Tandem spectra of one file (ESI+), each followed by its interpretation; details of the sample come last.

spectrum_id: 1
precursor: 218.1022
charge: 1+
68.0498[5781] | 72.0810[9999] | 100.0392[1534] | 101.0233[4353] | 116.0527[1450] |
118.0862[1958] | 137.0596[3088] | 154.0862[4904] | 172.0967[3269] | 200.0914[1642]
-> Ion formula C9H16NO5+; adduct and structure open. Likely class: Carboxylic acids and derivatives. Confidence 1.00. Observed at 55 s.
Peak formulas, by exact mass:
- m/z 68.0498 C4H6N+ (loss of C5H10O5)
- m/z 72.0810 C4H10N+ (loss of C5H6O5)
- m/z 100.0392 C4H6NO2+ (loss of C5H10O3)
- m/z 101.0233 C4H5O3+ (loss of C5H11NO2)
- m/z 118.0862 C5H12NO2+ (loss of C4H4O3)
- m/z 137.0596 C8H9O2+ (loss of CH7NO3)
- m/z 154.0862 C8H12NO2+ (loss of CH2O2 + H2O)
- m/z 172.0967 C8H14NO3+ (loss of CH2O2)
- m/z 200.0914 C9H14NO4+ (loss of H2O)

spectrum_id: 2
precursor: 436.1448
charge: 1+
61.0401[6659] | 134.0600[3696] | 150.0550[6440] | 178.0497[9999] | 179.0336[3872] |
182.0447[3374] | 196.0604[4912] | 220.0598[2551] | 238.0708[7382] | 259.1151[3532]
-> Likely formula C17H25NO12 ([M+H]+, ion C17H26NO12+). Confidence 0.94. Observed at 79 s.
Peak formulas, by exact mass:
- m/z 134.0600 C8H8NO+
- m/z 150.0550 C8H8NO2+
- m/z 178.0497 C9H8NO3+
- m/z 179.0336 C9H7O4+
- m/z 182.0447 C8H8NO4+
- m/z 196.0604 C9H10NO4+
- m/z 220.0598 C11H10NO4+
- m/z 238.0708 C11H12NO5+ (loss of C6H14O7)
Structure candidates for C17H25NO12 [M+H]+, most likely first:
- CC(=O)NC1C(O)CC(O)(C(=O)O)OC1C(OC(C)=O)C(COC(C)=O)OC(C)=O 0.27
- CC(=O)NC1C(OC(C)=O)CC(O)(C(=O)O)OC1C(OC(C)=O)C(O)COC(C)=O 0.16
- CC(=O)NC1C(OC(C)=O)CC(O)(C(=O)O)OC1C(O)C(COC(C)=O)OC(C)=O 0.03
- none of these 0.54

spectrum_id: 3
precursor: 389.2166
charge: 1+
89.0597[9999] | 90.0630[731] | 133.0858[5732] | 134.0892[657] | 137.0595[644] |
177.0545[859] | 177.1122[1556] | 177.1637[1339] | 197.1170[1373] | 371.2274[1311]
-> Likely formula C19H32O8 ([M+H]+, ion C19H33O8+). Confidence 0.93. Observed at 145 s.
Peak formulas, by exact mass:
- m/z 89.0597 C4H9O2+
- m/z 133.0858 C6H13O3+
- m/z 137.0595 C8H9O2+
- m/z 177.0545 C10H9O3+
- m/z 177.1122 C8H17O4+
- m/z 177.1637 C13H21+
- m/z 197.1170 C11H17O3+ (loss of C8H16O5)

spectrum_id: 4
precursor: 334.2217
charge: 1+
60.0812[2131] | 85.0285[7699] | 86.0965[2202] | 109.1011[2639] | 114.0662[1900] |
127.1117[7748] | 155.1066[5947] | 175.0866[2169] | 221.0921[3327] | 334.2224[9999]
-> Level 3: CAR 9:0;O2 | C16H31NO6 | [M+H]+. Observed at 51 s.
Peak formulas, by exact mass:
- m/z 60.0812 C3H10N+
- m/z 85.0285 C4H5O2+
- m/z 86.0965 C5H12N+
- m/z 109.1011 C8H13+
- m/z 127.1117 C8H15O+
- m/z 155.1066 C9H15O2+ (loss of C7H17NO4)
- m/z 334.2224 C16H32NO6+ precursor

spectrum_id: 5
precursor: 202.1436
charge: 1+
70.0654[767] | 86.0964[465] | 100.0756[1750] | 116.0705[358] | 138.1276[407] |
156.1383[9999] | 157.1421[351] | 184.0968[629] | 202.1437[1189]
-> Likely formula C10H19NO3 ([M+H]+, ion C10H20NO3+). Likely class: Carboxylic acids and derivatives. Confidence 0.95. Observed at 30 s.
Peak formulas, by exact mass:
- m/z 70.0654 C4H8N+ (loss of C6H12O3)
- m/z 86.0964 C5H12N+ (loss of C5H8O3)
- m/z 100.0756 C5H10NO+ (loss of C5H10O2)
- m/z 138.1276 C9H16N+ (loss of CH2O2 + H2O)
- m/z 156.1383 C9H18NO+ (loss of CH2O2)
- m/z 202.1437 C10H20NO3+ precursor
Structure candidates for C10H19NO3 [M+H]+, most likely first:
- CC(=O)C(C)NC(CC(C)C)C(=O)O (in silico) 0.08
- CCC(C)C(NC(C)C(C)=O)C(=O)O (in silico) 0.07
- none of these 0.85

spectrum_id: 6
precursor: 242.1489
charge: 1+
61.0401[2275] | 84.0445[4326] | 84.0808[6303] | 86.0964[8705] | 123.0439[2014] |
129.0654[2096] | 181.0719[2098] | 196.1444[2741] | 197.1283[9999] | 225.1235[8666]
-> Likely formula C11H19N3O3 ([M+H]+, ion C11H20N3O3+). Likely class: Carboxylic acids and derivatives. Confidence 0.76. Observed at 59 s.
Peak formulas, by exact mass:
- m/z 84.0445 C4H6NO+ (loss of C7H14N2O2)
- m/z 84.0808 C5H10N+ (loss of C6H10N2O3)
- m/z 86.0964 C5H12N+ (loss of C6H8N2O3)
- m/z 123.0439 C7H7O2+ (loss of C4H13N3O)
- m/z 129.0654 C5H9N2O2+ (loss of C6H11NO)
- m/z 196.1444 C10H18N3O+ (loss of CH2O2)
- m/z 197.1283 C10H17N2O2+ (loss of CH3NO)
- m/z 225.1235 C11H17N2O3+ (loss of NH3)
Structure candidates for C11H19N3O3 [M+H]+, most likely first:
- CC(C)CC1NC(=O)C(CCC(N)=O)NC1=O 0.19
- none of these 0.81

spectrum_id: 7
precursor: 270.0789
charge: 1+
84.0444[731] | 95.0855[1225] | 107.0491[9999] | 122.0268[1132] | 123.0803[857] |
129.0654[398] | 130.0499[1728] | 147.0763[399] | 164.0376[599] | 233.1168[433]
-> Likely formula C12H15NO4S ([M+H]+, ion C12H16NO4S+). Likely class: Carboxylic acids and derivatives. Confidence 0.98. Observed at 155 s.
Peak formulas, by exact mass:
- m/z 84.0444 C4H6NO+ (loss of C8H10O3S)
- m/z 95.0855 C7H11+ (loss of C5H5NO4S)
- m/z 107.0491 C7H7O+ (loss of C5H9NO3S)
- m/z 122.0268 C3H8NO2S+ (loss of C9H8O2)
- m/z 123.0803 C8H11O+ (loss of C4H5NO3S)
- m/z 130.0499 C5H8NO3+ (loss of C7H8OS)
- m/z 164.0376 C5H10NO3S+ (loss of C7H6O)

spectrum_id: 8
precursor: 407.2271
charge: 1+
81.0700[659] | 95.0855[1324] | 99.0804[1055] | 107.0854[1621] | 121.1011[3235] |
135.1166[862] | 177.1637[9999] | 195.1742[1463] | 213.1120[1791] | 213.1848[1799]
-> Likely formula C19H34O9 ([M+H]+, ion C19H35O9+). Confidence 0.95. Observed at 156 s.
Peak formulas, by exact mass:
- m/z 81.0700 C6H9+
- m/z 95.0855 C7H11+
- m/z 99.0804 C6H11O+
- m/z 107.0854 C8H11+
- m/z 121.1011 C9H13+
- m/z 135.1166 C10H15+
- m/z 177.1637 C13H21+
- m/z 195.1742 C13H23O+
- m/z 213.1120 C11H17O4+ (loss of C8H18O5)
- m/z 213.1848 C13H25O2+ (loss of C6H10O7)

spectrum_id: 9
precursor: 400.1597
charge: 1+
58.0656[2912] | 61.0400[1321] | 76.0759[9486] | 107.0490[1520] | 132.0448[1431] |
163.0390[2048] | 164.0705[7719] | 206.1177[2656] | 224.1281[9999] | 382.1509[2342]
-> Likely formula C18H25NO9 ([M+H]+, ion C18H26NO9+). Confidence 0.93. Observed at 66 s.
Peak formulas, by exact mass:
- m/z 58.0656 C3H8N+
- m/z 76.0759 C3H10NO+
- m/z 107.0490 C7H7O+
- m/z 132.0448 C8H6NO+
- m/z 163.0390 C9H7O3+
- m/z 164.0705 C9H10NO2+
- m/z 206.1177 C12H16NO2+ (loss of C6H10O7)
- m/z 224.1281 C12H18NO3+ (loss of C6H8O6)
- m/z 382.1509 C18H24NO8+ (loss of H2O)

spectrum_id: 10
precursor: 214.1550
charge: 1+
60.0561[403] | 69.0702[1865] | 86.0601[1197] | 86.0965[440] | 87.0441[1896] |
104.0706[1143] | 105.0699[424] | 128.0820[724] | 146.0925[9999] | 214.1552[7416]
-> Likely formula C10H19N3O2 ([M+H]+, ion C10H20N3O2+). Confidence 0.98. Observed at 124 s.
Peak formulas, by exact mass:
- m/z 69.0702 C5H9+ (loss of C5H11N3O2)
- m/z 86.0601 C4H8NO+ (loss of C6H12N2O)
- m/z 86.0965 C5H12N+ (loss of C5H8N2O2)
- m/z 87.0441 C4H7O2+ (loss of C6H13N3)
- m/z 104.0706 C4H10NO2+ (loss of C6H10N2)
- m/z 105.0699 C8H9+ (loss of C2H11N3O2)
- m/z 128.0820 C5H10N3O+ (loss of C5H10O)
- m/z 146.0925 C5H12N3O2+ (loss of C5H8)
- m/z 214.1552 C10H20N3O2+ precursor
Structure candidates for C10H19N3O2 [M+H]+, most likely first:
- CC(C)=CCNC(N)=NCCCC(=O)O 0.21
- N-(3-carboxypropyl)-N-(3-methyl-2-butenyl) guanidine, CC(C)=CCN(CCCC(=O)O)C(=N)N 0.10
- CC(C)=CCOC(=O)CCCN=C(N)N (in silico) 0.06
- none of these 0.63

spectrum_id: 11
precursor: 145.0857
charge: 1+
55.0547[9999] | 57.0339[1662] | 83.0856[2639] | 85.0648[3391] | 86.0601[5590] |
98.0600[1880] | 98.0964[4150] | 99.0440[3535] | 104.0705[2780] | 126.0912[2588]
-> Ion formula C7H13O3+; adduct and structure open. Confidence 1.00. Observed at 37 s.
Peak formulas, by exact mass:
- m/z 55.0547 C4H7+ (loss of C3H6O3)
- m/z 57.0339 C3H5O+ (loss of C4H8O2)
- m/z 83.0856 C6H11+ (loss of CH2O3)
- m/z 85.0648 C5H9O+ (loss of C2H4O2)
- m/z 99.0440 C5H7O2+ (loss of C2H6O)

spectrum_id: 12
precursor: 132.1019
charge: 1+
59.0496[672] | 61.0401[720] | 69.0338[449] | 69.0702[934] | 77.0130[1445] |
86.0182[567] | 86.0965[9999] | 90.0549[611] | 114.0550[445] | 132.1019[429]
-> Likely formula C6H13NO2 ([M+H]+, ion C6H14NO2+). Confidence 0.90. Observed at 123 s.
Peak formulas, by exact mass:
- m/z 59.0496 C3H7O+ (loss of C3H7NO)
- m/z 69.0338 C4H5O+ (loss of C2H9NO)
- m/z 69.0702 C5H9+ (loss of CH5NO2)
- m/z 86.0965 C5H12N+ (loss of CH2O2)
- m/z 90.0549 C3H8NO2+ (loss of C3H6)
- m/z 132.1019 C6H14NO2+ precursor
Structure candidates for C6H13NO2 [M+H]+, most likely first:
- Leucine, CC(C)CC(N)C(=O)O 0.04
- Norleucine, CCCCC(N)C(=O)O 0.03
- Isoleucine, CCC(C)C(N)C(=O)O 0.03
- none of these 0.90

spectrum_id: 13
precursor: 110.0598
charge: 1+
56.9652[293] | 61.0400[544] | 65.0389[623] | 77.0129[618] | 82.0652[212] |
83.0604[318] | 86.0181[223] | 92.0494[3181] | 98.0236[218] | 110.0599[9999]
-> Likely formula C6H7NO ([M+H]+, ion C6H8NO+). Confidence 0.94. Observed at 23 s.
Peak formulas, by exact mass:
- m/z 65.0389 C5H5+ (loss of CH3NO)
- m/z 82.0652 C5H8N+ (loss of CO)
- m/z 92.0494 C6H6N+ (loss of H2O)
- m/z 110.0599 C6H8NO+ precursor

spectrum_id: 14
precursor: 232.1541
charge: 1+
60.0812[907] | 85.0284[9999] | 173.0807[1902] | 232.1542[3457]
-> Lipid CAR 4:0 (C11H22NO4, [M]+), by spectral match. The spectrum gives chain length, not branching or attachment site. (acylcarnitine). Observed at 33 s.
Peak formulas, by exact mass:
- m/z 60.0812 C3H10N+ (loss of C8H12O4)
- m/z 85.0284 C4H5O2+ (loss of C7H17NO2)
- m/z 173.0807 C8H13O4+ (loss of C3H9N)
- m/z 232.1542 C11H22NO4+ precursor

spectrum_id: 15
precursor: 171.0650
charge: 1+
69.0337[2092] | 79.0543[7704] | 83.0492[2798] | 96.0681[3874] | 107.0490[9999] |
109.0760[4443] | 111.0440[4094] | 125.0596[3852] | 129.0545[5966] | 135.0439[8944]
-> Ion formula C8H11O4+; adduct and structure open. Confidence 1.00. Observed at 56 s.
Peak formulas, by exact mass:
- m/z 69.0337 C4H5O+ (loss of C4H6O3)
- m/z 79.0543 C6H7+ (loss of C2H4O4)
- m/z 83.0492 C5H7O+ (loss of C3H4O3)
- m/z 107.0490 C7H7O+ (loss of CH2O2 + H2O)
- m/z 111.0440 C6H7O2+ (loss of C2H4O2)
- m/z 125.0596 C7H9O2+ (loss of CH2O2)
- m/z 129.0545 C6H9O3+ (loss of C2H2O)
- m/z 135.0439 C8H7O2+ (loss of 2 H2O)

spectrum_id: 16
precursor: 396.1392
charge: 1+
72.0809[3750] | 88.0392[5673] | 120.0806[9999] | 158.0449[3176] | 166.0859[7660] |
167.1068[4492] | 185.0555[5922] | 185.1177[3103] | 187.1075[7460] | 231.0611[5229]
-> Likely formula C17H21N3O8 ([M+H]+, ion C17H22N3O8+). Confidence 0.98. Observed at 69 s.
Peak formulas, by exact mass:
- m/z 72.0809 C4H10N+
- m/z 88.0392 C3H6NO2+
- m/z 120.0806 C8H10N+
- m/z 158.0449 C6H8NO4+
- m/z 166.0859 C9H12NO2+
- m/z 167.1068 C10H15O2+
- m/z 185.0555 C7H9N2O4+
- m/z 185.1177 C10H17O3+
- m/z 187.1075 C8H15N2O3+
- m/z 231.0611 C8H11N2O6+ (loss of C9H11NO2)
Structure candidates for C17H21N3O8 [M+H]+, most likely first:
- Asp-Asp-Phe, NC(CC(=O)O)C(=O)NC(CC(=O)O)C(=O)NC(Cc1ccccc1)C(=O)O 0.49
- none of these 0.51

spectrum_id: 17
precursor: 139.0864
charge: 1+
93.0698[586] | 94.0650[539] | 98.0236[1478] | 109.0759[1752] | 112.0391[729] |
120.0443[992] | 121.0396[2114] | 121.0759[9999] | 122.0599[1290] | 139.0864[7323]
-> Likely formula C7H10N2O ([M+H]+, ion C7H11N2O+). Confidence 0.81. Observed at 40 s.
Peak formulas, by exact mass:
- m/z 94.0650 C6H8N+ (loss of CH3NO)
- m/z 109.0759 C6H9N2+ (loss of CH2O)
- m/z 121.0759 C7H9N2+ (loss of H2O)
- m/z 122.0599 C7H8NO+ (loss of NH3)
- m/z 139.0864 C7H11N2O+ precursor

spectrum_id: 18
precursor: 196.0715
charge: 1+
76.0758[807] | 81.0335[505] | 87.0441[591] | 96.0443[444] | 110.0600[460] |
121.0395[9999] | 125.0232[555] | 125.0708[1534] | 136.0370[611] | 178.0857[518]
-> Likely formula C8H9N3O3 ([M+H]+, ion C8H10N3O3+). Confidence 0.90. Observed at 22 s.
Peak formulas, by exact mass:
- m/z 81.0335 C5H5O+ (loss of C3H5N3O2)
- m/z 87.0441 C4H7O2+ (loss of C4H3N3O)
- m/z 96.0443 C5H6NO+ (loss of C3H4N2O2)
- m/z 110.0600 C6H8NO+ (loss of C2H2N2O2)
- m/z 121.0395 C6H5N2O+ (loss of C2H5NO2)
- m/z 125.0232 C6H5O3+ (loss of C2H5N3)
- m/z 125.0708 C6H9N2O+ (loss of C2HNO2)
Structure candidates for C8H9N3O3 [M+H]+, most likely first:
- O=C(O)CNC(=O)C=Cc1cnc[nH]1 (in silico) 0.19
- none of these 0.81

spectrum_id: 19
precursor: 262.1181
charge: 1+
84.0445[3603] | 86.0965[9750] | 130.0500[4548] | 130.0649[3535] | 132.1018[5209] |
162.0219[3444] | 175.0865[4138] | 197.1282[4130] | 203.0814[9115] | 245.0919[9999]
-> Ion formula C13H16N3O3+; adduct and structure open. Confidence 0.98. Observed at 65 s.
Peak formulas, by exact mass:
- m/z 84.0445 C4H6NO+ (loss of C9H10N2O2)
- m/z 86.0965 C5H12N+ (loss of C8H4N2O3)
- m/z 130.0500 C5H8NO3+ (loss of C8H8N2)
- m/z 130.0649 C9H8N+ (loss of C4H8N2O3)
- m/z 175.0865 C10H11N2O+ (loss of C3H5NO2)
- m/z 203.0814 C11H11N2O2+ (loss of C2H5NO)
- m/z 245.0919 C13H13N2O3+ (loss of NH3)

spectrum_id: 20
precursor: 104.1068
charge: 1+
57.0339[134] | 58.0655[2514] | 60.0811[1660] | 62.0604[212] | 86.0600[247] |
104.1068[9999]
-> Ion formula C5H14NO+; adduct and structure open. Likely class: Organonitrogen compounds. Confidence 1.00. Observed at 16 s.
Peak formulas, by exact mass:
- m/z 57.0339 C3H5O+ (loss of C2H9N)
- m/z 58.0655 C3H8N+ (loss of C2H6O)
- m/z 60.0811 C3H10N+ (loss of C2H4O)
- m/z 62.0604 C2H8NO+ (loss of C3H6)
- m/z 104.1068 C5H14NO+ precursor

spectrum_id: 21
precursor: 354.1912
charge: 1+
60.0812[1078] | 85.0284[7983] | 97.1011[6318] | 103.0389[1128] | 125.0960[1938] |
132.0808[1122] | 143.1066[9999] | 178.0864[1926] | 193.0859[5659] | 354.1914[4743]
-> Best ion formula, uncertain: C18H28NO6+. Confidence 0.70. Observed at 161 s.
Peak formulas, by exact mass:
- m/z 60.0812 C3H10N+
- m/z 85.0284 C4H5O2+
- m/z 97.1011 C7H13+
- m/z 103.0389 C4H7O3+
- m/z 125.0960 C8H13O+
- m/z 132.0808 C9H10N+
- m/z 143.1066 C8H15O2+
- m/z 178.0864 C10H12NO2+ (loss of C8H16O4)
- m/z 193.0859 C11H13O3+ (loss of C7H15NO3)
- m/z 354.1914 C18H28NO6+ precursor

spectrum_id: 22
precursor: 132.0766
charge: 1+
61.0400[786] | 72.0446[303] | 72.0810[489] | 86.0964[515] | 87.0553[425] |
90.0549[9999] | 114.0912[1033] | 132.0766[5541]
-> Ion formula C4H10N3O2+; adduct and structure open. Likely class: Carboxylic acids and derivatives. Confidence 1.00. Observed at 18 s.
Peak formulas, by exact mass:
- m/z 87.0553 C3H7N2O+ (loss of CH3NO)
- m/z 90.0549 C3H8NO2+ (loss of CH2N2)
- m/z 132.0766 C4H10N3O2+ precursor

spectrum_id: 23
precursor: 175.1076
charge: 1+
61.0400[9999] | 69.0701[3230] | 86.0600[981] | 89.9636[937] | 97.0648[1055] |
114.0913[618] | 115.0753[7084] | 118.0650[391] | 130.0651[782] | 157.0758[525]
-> Likely formula C7H14N2O3 ([M+H]+, ion C7H15N2O3+). Confidence 0.97. Observed at 60 s.
Peak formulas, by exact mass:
- m/z 69.0701 C5H9+ (loss of C2H6N2O3)
- m/z 86.0600 C4H8NO+ (loss of C3H7NO2)
- m/z 97.0648 C6H9O+ (loss of CH6N2O2)
- m/z 114.0913 C6H12NO+ (loss of CH3NO2)
- m/z 115.0753 C6H11O2+ (loss of CH4N2O)

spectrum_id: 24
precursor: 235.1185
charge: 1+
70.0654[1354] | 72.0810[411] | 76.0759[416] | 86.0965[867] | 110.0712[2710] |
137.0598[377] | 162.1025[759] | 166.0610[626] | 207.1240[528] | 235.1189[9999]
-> [M+H]+ of C11H14N4O2. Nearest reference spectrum Cyclo(his-pro), O=C1NC(Cc2cnc[nH]2)C(=O)N2CCCC12; the fit is partial, so an isomer is as likely. (Organic acids and derivatives > Carboxylic acids and derivatives). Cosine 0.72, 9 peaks. Observed at 22 s.
Peak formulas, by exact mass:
- m/z 70.0654 C4H8N+ (loss of C7H7N3O2)
- m/z 110.0712 C5H8N3+ (loss of C6H7NO2)
- m/z 162.1025 C9H12N3+ (loss of C2H3NO2)
- m/z 166.0610 C7H8N3O2+ (loss of C4H7N)
- m/z 207.1240 C10H15N4O+ (loss of CO)
- m/z 235.1189 C11H15N4O2+ precursor

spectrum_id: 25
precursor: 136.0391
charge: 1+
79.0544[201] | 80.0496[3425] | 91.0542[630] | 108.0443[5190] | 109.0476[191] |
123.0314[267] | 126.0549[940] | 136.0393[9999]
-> Ion formula C7H6NO2+; adduct and structure open. Likely class: Benzene and substituted derivatives. Confidence 1.00. Observed at 41 s.
Peak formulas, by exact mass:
- m/z 80.0496 C5H6N+ (loss of C2O2)
- m/z 108.0443 C6H6NO+ (loss of CO)
- m/z 136.0393 C7H6NO2+ precursor

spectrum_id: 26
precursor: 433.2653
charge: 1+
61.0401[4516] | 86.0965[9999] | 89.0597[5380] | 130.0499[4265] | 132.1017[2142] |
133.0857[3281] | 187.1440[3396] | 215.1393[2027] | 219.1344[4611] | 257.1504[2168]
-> Likely formula C19H36N4O7 ([M+H]+, ion C19H37N4O7+). Likely class: Polypeptides. Confidence 0.98. Observed at 154 s.
Peak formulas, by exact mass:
- m/z 86.0965 C5H12N+
- m/z 89.0597 C4H9O2+
- m/z 130.0499 C5H8NO3+
- m/z 132.1017 C6H14NO2+
- m/z 133.0857 C6H13O3+
- m/z 187.1440 C9H19N2O2+
- m/z 215.1393 C10H19N2O3+
- m/z 219.1344 C9H19N2O4+
- m/z 257.1504 C12H21N2O4+ (loss of C7H16N2O3)

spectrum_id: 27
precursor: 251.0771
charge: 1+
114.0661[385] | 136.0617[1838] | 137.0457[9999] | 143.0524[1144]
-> Likely formula C10H10N4O4 ([M+H]+, ion C10H11N4O4+). Confidence 0.92. Observed at 31 s.
Peak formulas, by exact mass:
- m/z 137.0457 C5H5N4O+ (loss of C5H6O3)
Structure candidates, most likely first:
- O=c1[nH]cnc2c1ncn2C1OC(CO)=CC1O as [M+H]+ 0.10
- O=c1[nH]cnc2c1ncn2C1C=C(O)C(CO)O1 as [M+H]+ (in silico) 0.05
- Inosine, O=c1nc[nH]c2c1ncn2C1OC(CO)C(O)C1O as [M+H-H2O]+ 0.03
- none of these 0.82

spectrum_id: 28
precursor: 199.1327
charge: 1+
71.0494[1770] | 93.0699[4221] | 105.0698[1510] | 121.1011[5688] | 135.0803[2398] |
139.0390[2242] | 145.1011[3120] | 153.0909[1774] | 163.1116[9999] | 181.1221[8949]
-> Ion formula C11H19O3+; adduct and structure open. Confidence 1.00. Observed at 141 s.
Peak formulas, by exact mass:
- m/z 71.0494 C4H7O+ (loss of C7H12O2)
- m/z 93.0699 C7H9+ (loss of C4H10O3)
- m/z 105.0698 C8H9+ (loss of C3H10O3)
- m/z 121.1011 C9H13+ (loss of C2H6O3)
- m/z 135.0803 C9H11O+ (loss of C2H8O2)
- m/z 145.1011 C11H13+ (loss of 3 H2O)
- m/z 153.0909 C9H13O2+ (loss of C2H6O)
- m/z 163.1116 C11H15O+ (loss of 2 H2O)
- m/z 181.1221 C11H17O2+ (loss of H2O)

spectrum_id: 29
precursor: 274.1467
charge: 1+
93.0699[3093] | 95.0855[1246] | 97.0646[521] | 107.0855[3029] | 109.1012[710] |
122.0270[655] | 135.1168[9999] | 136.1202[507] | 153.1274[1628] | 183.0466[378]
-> Ion formula C13H24NO3S+; adduct and structure open. Confidence 0.99. Observed at 111 s.
Peak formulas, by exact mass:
- m/z 93.0699 C7H9+ (loss of C6H15NO3S)
- m/z 95.0855 C7H11+ (loss of C6H13NO3S)
- m/z 97.0646 C6H9O+ (loss of C7H15NO2S)
- m/z 107.0855 C8H11+ (loss of C5H13NO3S)
- m/z 109.1012 C8H13+ (loss of C5H11NO3S)
- m/z 122.0270 C3H8NO2S+ (loss of C10H16O)
- m/z 135.1168 C10H15+ (loss of C3H9NO3S)
- m/z 153.1274 C10H17O+ (loss of C3H7NO2S)

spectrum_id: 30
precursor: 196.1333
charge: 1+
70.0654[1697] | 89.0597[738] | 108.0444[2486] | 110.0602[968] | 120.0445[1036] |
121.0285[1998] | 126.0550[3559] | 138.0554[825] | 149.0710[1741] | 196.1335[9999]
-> Ion formula C11H18NO2+; adduct and structure open. Confidence 0.99. Observed at 104 s.
Peak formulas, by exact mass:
- m/z 70.0654 C4H8N+ (loss of C7H10O2)
- m/z 108.0444 C6H6NO+ (loss of C5H12O)
- m/z 110.0602 C6H8NO+ (loss of C5H10O)
- m/z 126.0550 C6H8NO2+ (loss of C5H10)
- m/z 138.0554 C7H8NO2+ (loss of C4H10)
- m/z 196.1335 C11H18NO2+ precursor

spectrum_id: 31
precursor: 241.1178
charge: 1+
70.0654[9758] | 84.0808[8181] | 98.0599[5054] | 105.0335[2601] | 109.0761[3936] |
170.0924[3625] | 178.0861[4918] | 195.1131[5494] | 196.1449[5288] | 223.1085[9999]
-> Likely formula C11H16N2O4 ([M+H]+, ion C11H17N2O4+). Likely class: Carboxylic acids and derivatives. Confidence 0.84. Observed at 47 s.
Peak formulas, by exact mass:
- m/z 70.0654 C4H8N+ (loss of C7H9NO4)
- m/z 84.0808 C5H10N+ (loss of C6H7NO4)
- m/z 98.0599 C5H8NO+ (loss of C6H9NO3)
- m/z 105.0335 C7H5O+ (loss of C4H12N2O3)
- m/z 109.0761 C6H9N2+ (loss of C5H8O4)
- m/z 178.0861 C10H12NO2+ (loss of CH5NO2)
- m/z 195.1131 C10H15N2O2+ (loss of CH2O2)
- m/z 223.1085 C11H15N2O3+ (loss of H2O)

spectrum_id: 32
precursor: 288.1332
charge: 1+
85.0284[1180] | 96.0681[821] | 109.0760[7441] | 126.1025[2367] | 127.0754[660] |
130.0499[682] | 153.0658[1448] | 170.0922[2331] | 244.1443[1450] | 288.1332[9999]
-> Ion formula C15H18N3O3+; adduct and structure open. Likely class: Carboxylic acids and derivatives. Confidence 1.00. Observed at 44 s.
Peak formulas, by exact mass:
- m/z 85.0284 C4H5O2+
- m/z 109.0760 C6H9N2+ (loss of C9H9NO3)
- m/z 126.1025 C6H12N3+ (loss of C9H6O3)
- m/z 127.0754 C7H11O2+ (loss of C8H7N3O)
- m/z 130.0499 C5H8NO3+ (loss of C10H10N2)
- m/z 153.0658 C7H9N2O2+ (loss of C8H9NO)
- m/z 170.0922 C7H12N3O2+ (loss of C8H6O)
- m/z 244.1443 C14H18N3O+ (loss of CO2)
- m/z 288.1332 C15H18N3O3+ precursor

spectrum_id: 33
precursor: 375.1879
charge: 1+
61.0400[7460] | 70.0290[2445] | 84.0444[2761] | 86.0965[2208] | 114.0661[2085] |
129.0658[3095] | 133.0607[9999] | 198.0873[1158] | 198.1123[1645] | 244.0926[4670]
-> Likely formula C15H26N4O7 ([M+H]+, ion C15H27N4O7+). Confidence 0.95. Observed at 42 s.
Peak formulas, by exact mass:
- m/z 70.0290 C3H4NO+
- m/z 84.0444 C4H6NO+
- m/z 86.0965 C5H12N+
- m/z 114.0661 C4H8N3O+
- m/z 129.0658 C5H9N2O2+
- m/z 133.0607 C4H9N2O3+
- m/z 198.0873 C8H12N3O3+ (loss of C7H15NO4)
- m/z 198.1123 C10H16NO3+ (loss of C5H11N3O4)
- m/z 244.0926 C9H14N3O5+ (loss of C6H13NO2)

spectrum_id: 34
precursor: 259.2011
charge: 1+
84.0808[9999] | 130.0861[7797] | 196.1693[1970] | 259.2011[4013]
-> Likely formula C13H26N2O3 ([M+H]+, ion C13H27N2O3+). Likely class: Carboxylic acids and derivatives. Confidence 0.98. Observed at 62 s.
Peak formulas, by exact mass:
- m/z 84.0808 C5H10N+ (loss of C8H17NO3)
- m/z 130.0861 C6H12NO2+ (loss of C7H15NO)
- m/z 196.1693 C12H22NO+ (loss of CH5NO2)
- m/z 259.2011 C13H27N2O3+ precursor

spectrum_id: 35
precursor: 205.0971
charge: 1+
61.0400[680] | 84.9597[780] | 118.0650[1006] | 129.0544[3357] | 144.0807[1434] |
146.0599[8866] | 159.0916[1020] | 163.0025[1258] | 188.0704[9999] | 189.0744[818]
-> Ion formula C11H13N2O2+; adduct and structure open. Likely class: Indoles and derivatives. Confidence 1.00. Observed at 47 s.
Peak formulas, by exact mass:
- m/z 118.0650 C8H8N+ (loss of C3H5NO2)
- m/z 144.0807 C10H10N+ (loss of CH3NO2)
- m/z 146.0599 C9H8NO+ (loss of C2H5NO)
- m/z 159.0916 C10H11N2+ (loss of CH2O2)
- m/z 188.0704 C11H10NO2+ (loss of NH3)

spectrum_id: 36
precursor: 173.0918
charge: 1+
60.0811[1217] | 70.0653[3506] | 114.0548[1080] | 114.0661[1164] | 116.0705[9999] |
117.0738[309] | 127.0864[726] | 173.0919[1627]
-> Glycyl-L-proline, NCC(=O)N1CCCC1C(=O)O or a close isomer (C7H12N2O3, [M+H]+). Likely class: Carboxylic acids and derivatives. Confidence 0.91. Observed at 19 s.
Peak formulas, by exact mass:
- m/z 60.0811 C3H10N+ (loss of C4H3NO3)
- m/z 70.0653 C4H8N+ (loss of C3H5NO3)
- m/z 114.0548 C5H8NO2+ (loss of C2H5NO)
- m/z 116.0705 C5H10NO2+ (loss of C2H3NO)
- m/z 127.0864 C6H11N2O+ (loss of CH2O2)
- m/z 173.0919 C7H13N2O3+ precursor
Structure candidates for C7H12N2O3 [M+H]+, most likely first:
- Glycyl-L-proline, NCC(=O)N1CCCC1C(=O)O 0.91
- none of these 0.09

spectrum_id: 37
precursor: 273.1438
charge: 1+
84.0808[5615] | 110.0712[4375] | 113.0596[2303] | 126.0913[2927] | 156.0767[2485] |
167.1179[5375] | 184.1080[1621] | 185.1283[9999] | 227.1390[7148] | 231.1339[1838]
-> Likely formula C12H20N2O5 ([M+H]+, ion C12H21N2O5+). Likely class: Carboxylic acids and derivatives. Confidence 0.94. Observed at 37 s.
Peak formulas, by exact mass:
- m/z 84.0808 C5H10N+ (loss of C7H11NO5)
- m/z 113.0596 C6H9O2+ (loss of C6H12N2O3)
- m/z 126.0913 C7H12NO+ (loss of C5H9NO4)
- m/z 167.1179 C9H15N2O+ (loss of C3H6O4)
- m/z 185.1283 C9H17N2O2+ (loss of C3H4O3)
- m/z 227.1390 C11H19N2O3+ (loss of CH2O2)
- m/z 231.1339 C10H19N2O4+ (loss of C2H2O)
Structure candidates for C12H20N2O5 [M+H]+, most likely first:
- 2-acetamido-6-(4-hydroxy-2-oxopyrrolidin-1-yl)hexanoic acid, CC(=O)NC(CCCCN1CC(O)CC1=O)C(=O)O 0.10
- none of these 0.90

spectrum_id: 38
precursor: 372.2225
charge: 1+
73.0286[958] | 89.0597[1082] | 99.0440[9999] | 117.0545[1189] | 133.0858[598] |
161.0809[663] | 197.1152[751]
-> Likely formula C15H30O9 ([M+NH4]+, ion C15H34NO9+). Likely class: Carboxylic acids and derivatives. Confidence 0.97. Observed at 147 s.
Peak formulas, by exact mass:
- m/z 73.0286 C3H5O2+
- m/z 89.0597 C4H9O2+
- m/z 99.0440 C5H7O2+
- m/z 117.0545 C5H9O3+
- m/z 133.0858 C6H13O3+
- m/z 161.0809 C7H13O4+
Structure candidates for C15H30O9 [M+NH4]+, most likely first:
- O=C(O)CCOCCOCCOCCOCCOCCOCCO 0.30
- O=C(CCOCCOCCOCCO)OCCOCCOCCO (in silico) 0.08
- none of these 0.62

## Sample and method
Species: Homo sapiens
Instrument: Q Exactive
Material: urine
Method: C18 RP-UHPLC, positive mode, Q Exactive
Title: IIN - Seed Urine Data
MassIVE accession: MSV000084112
